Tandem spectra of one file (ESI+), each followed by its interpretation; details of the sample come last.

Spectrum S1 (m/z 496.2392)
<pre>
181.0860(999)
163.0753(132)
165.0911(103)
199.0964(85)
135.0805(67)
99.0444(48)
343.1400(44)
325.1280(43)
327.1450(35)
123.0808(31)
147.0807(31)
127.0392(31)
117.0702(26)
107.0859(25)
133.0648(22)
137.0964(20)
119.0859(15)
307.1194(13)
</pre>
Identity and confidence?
Likely formula C21H34O12 ([M+NH4]+, ion C21H38NO12+). (p = 0.95). Elutes at 197 s.
Peaks:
199.0964: C10H15O4+
181.0860: C10H13O3+
99.0444: C5H7O2+

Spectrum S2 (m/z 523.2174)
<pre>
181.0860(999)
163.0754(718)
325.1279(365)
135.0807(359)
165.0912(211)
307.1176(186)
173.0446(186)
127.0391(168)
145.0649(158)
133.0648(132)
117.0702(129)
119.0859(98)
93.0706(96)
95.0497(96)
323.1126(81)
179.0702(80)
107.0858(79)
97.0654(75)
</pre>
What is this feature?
The ion is C26H35O11+. Class: Prenol lipids. (p = 0.99). Elutes at 201 s.
Peaks:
325.1279: C16H21O7+
323.1126: C16H19O7+
307.1176: C16H19O6+
181.0860: C10H13O3+
179.0702: C10H11O3+
173.0446: C7H9O5+
145.0649: C10H9O+
133.0648: C9H9O+
127.0391: C6H7O3+
119.0859: C9H11+
117.0702: C9H9+
107.0858: C8H11+
97.0654: C6H9O+
95.0497: C6H7O+
93.0706: C7H9+

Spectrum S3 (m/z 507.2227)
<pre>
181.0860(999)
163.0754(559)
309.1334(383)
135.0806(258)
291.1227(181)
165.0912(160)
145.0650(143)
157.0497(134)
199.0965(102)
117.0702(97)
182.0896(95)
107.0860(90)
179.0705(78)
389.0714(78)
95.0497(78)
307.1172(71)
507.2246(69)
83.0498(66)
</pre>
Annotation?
The ion is C26H35O10+. (p = 0.99). Elutes at 210 s.
Peaks:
507.2246: precursor
309.1334: C16H21O6+
307.1172: C16H19O6+
291.1227: C16H19O5+
199.0965: C10H15O4+
181.0860: C10H13O3+
179.0705: C10H11O3+
157.0497: C7H9O4+
145.0650: C10H9O+
117.0702: C9H9+
107.0860: C8H11+
95.0497: C6H7O+
83.0498: C5H7O+

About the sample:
Species: Penstemon hirsutus
MS platform: Orbitrap Fusion
Material: leaf
Setting: botanical garden, adult live plants
Dataset: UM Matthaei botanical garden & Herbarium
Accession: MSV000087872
